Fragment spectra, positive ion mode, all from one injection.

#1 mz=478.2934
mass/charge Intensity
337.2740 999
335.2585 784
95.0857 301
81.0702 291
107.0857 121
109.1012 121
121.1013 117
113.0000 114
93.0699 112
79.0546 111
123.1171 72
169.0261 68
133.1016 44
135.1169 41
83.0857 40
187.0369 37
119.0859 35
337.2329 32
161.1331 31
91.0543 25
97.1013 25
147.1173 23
Ion formula C23H45NO7P+; adduct and structure open. Class: Glycerophospholipids. tR 5.0 min.

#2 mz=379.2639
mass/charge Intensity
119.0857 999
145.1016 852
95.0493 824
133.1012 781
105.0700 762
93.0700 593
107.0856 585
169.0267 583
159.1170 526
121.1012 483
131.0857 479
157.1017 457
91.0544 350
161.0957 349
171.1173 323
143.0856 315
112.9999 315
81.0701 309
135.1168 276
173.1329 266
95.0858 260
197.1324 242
Ion formula C26H35O2+; adduct and structure open. tR 5.0 min.

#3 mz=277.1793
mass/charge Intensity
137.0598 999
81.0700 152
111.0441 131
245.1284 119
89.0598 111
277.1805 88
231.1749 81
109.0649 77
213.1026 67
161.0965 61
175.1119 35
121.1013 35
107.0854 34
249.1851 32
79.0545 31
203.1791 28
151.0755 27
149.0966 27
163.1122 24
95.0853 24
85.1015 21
Ion formula C17H25O3+; adduct and structure open. tR 5.0 min.

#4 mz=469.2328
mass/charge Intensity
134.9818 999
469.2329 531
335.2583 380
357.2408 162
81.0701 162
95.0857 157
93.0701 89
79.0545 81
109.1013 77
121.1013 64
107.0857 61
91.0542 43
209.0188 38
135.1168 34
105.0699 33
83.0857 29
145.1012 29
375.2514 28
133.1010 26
C22H39NaO7P+; most likely C22H39O7P as [M+Na]+. No structure assigned. tR 5.0 min.

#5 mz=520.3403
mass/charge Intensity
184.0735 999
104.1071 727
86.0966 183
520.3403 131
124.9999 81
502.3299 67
[M+H]+ of LPC 18:2, C26H50NO7P (rule-based lipid annotation). tR 5.0 min.

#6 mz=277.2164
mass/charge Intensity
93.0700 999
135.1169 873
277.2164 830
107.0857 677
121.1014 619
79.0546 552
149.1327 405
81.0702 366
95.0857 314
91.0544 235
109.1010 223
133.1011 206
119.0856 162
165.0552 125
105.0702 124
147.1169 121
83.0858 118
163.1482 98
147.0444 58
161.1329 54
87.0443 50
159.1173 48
Ion formula C18H29O2+; adduct and structure open. tR 5.1 min.

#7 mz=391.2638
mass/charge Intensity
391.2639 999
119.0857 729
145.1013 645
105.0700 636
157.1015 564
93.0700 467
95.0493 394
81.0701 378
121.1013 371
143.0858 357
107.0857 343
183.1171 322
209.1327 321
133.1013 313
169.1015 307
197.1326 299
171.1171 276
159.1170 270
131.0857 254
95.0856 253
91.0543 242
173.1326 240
Ion formula probably C27H35O2+. tR 5.1 min.

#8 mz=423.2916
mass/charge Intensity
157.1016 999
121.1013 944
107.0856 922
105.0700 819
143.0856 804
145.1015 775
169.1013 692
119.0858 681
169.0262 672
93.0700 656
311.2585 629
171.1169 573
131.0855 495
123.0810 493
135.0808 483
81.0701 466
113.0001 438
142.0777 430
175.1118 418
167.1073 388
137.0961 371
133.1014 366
C28H39O3+; most likely C28H38O3 as [M+H]+. No structure assigned. tR 5.2 min.

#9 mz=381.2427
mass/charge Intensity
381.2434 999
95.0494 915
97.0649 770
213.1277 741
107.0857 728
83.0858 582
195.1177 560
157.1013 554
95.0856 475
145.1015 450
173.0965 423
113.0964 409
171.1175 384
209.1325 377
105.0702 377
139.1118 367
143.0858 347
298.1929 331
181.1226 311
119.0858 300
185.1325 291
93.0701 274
Ion formula C25H33O3+; adduct and structure open. tR 5.2 min.

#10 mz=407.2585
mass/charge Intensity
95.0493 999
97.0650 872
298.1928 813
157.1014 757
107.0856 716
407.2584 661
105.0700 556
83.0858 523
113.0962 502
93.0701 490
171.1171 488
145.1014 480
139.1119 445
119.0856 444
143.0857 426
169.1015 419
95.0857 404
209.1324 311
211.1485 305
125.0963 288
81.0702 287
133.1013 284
Ion formula probably C27H35O3+. tR 5.2 min.

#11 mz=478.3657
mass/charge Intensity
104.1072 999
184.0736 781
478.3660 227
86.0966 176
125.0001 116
Ion formula C25H53NO5P+; adduct and structure open. Class: Glycerophospholipids. tR 5.2 min.

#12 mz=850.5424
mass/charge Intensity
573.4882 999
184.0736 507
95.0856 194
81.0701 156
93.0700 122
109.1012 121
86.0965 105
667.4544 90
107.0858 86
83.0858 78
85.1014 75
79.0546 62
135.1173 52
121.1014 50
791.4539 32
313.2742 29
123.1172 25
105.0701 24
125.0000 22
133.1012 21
Ion formula C43H81NO13P+; adduct and structure open. Class: Glycerophospholipids. tR 5.3 min.

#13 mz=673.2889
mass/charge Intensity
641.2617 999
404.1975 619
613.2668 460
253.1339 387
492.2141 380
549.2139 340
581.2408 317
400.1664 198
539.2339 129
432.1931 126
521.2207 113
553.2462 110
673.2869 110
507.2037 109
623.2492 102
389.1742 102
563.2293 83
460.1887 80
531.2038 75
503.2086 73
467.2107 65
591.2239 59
C36H41N4O9+; most likely C36H40N4O9 as [M+H]+. No structure assigned. Class: Tetrapyrroles and derivatives. tR 5.3 min.

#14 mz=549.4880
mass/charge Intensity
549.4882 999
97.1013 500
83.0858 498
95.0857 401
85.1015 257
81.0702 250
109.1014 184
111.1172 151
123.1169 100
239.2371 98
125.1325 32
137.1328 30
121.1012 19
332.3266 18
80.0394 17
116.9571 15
Ion formula C35H65O4+; adduct and structure open. tR 5.3 min.

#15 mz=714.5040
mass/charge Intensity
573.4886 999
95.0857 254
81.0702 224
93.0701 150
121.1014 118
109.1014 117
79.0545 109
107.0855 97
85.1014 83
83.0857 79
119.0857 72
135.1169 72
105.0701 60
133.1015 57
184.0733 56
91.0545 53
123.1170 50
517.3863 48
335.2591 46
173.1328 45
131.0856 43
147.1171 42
Ion formula C39H73NO8P+; adduct and structure open. Class: Glycerophospholipids. tR 5.4 min.

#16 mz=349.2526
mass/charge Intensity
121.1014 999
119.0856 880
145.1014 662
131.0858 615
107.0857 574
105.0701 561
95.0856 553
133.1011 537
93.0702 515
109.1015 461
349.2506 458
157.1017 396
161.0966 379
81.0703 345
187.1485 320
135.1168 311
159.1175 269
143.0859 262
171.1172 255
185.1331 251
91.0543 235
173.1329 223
Ion formula C25H33O+; adduct and structure open. tR 5.4 min.
Chance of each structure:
  CC(C=O)=CC=CC=C(C)C=CC=C(C)C=CC1C(C)=CC(O)CC1(C)C as [M+H-H2O]+ 9%
  CC(C=O)=CC=CC=C(C)C=CC=C(C)C=CC1C(C)=CC=CC1(C)C as [M+H]+ (in silico) 4%
  CC(C)=CC=CC(C)=CC=CC(C)=CC=CC=C(C)C=CC=C(C)C=O as [M+H]+ (in silico) 3%
  other 84%

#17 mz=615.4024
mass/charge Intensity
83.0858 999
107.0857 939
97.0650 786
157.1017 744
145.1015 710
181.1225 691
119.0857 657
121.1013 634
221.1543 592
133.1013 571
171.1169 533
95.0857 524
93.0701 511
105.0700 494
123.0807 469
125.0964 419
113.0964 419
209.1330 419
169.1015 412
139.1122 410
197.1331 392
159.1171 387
Ion formula probably C40H55O5+. Another ion of the same compound would help confirm this. tR 5.5 min.

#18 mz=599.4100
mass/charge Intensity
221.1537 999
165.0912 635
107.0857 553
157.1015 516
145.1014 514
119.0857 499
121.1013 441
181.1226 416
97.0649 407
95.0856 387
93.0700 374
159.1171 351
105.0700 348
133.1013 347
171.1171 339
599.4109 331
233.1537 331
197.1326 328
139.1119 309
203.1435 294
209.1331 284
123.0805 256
Ion formula probably C40H55O4+. tR 5.6 min.

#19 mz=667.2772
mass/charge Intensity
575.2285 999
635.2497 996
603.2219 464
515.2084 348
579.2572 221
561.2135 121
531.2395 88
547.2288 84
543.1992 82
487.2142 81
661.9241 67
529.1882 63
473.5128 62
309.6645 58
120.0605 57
C37H39N4O8+; most likely C37H38N4O8 as [M+H]+. No structure assigned. Class: Tetrapyrroles and derivatives. tR 5.6 min.

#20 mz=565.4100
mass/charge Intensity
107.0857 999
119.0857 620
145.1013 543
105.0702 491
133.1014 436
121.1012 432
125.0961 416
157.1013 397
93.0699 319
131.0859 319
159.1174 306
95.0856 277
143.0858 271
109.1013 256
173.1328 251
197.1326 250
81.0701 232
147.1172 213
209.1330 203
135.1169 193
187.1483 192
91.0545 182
Ion formula probably C33H57O7+. tR 5.8 min.

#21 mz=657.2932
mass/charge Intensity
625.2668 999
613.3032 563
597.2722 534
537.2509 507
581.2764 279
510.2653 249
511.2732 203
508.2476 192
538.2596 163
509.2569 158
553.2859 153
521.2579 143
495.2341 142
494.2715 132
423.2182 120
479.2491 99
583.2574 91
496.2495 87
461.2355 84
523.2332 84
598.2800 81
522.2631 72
C36H41N4O8+; most likely C36H40N4O8 as [M+H]+. No structure assigned. Class: Tetrapyrroles and derivatives. tR 5.8 min.

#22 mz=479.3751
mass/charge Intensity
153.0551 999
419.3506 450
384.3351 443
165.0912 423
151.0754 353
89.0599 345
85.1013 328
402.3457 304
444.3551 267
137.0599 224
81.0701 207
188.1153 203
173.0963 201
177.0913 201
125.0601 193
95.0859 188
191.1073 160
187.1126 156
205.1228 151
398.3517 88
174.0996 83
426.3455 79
C29H51O5+; most likely C29H50O5 as [M+H]+. No structure assigned. tR 6.0 min.

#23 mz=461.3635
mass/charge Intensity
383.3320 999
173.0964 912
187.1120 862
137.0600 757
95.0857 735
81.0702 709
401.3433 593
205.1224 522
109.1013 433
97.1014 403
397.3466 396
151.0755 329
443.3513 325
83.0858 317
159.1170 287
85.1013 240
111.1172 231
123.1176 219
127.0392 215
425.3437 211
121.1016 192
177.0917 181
Ion formula C29H49O4+; adduct and structure open. tR 6.0 min.

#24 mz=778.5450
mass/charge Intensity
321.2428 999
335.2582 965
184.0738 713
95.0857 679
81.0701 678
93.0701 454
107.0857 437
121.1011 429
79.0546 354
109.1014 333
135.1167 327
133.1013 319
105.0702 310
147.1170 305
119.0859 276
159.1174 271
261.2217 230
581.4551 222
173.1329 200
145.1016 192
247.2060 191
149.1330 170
Fragments are those of a monogalactosyldiacylglycerol. Mass fits MGDG 17:3_18:3, C44H72O10, as [M+NH4]+. Chain lengths come from the fragments; sn-positions and double-bond positions are open. tR 6.0 min.

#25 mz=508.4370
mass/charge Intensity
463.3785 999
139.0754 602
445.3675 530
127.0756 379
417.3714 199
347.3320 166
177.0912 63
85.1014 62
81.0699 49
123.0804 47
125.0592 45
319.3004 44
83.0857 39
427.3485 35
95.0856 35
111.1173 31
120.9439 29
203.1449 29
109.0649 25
Ion formula probably C31H58NO4+. tR 6.0 min.

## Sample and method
Organism or sample type: Cucumis melo (melon)
Instrument: Q Exactive
Study design: Melon leaves were inoculated with Pseudomonas chlororaphis, Bacbacillus subtilis, a triple mutant, or combinations, to see how bacterization changes the leaf metabolome. Untreated leaves serve as controls, sampled 5 days after treatment.
Run details: material: leaves; treatment: Bacillus subtilis 3610 alone; time: 5 days
Study: bacterized leaves
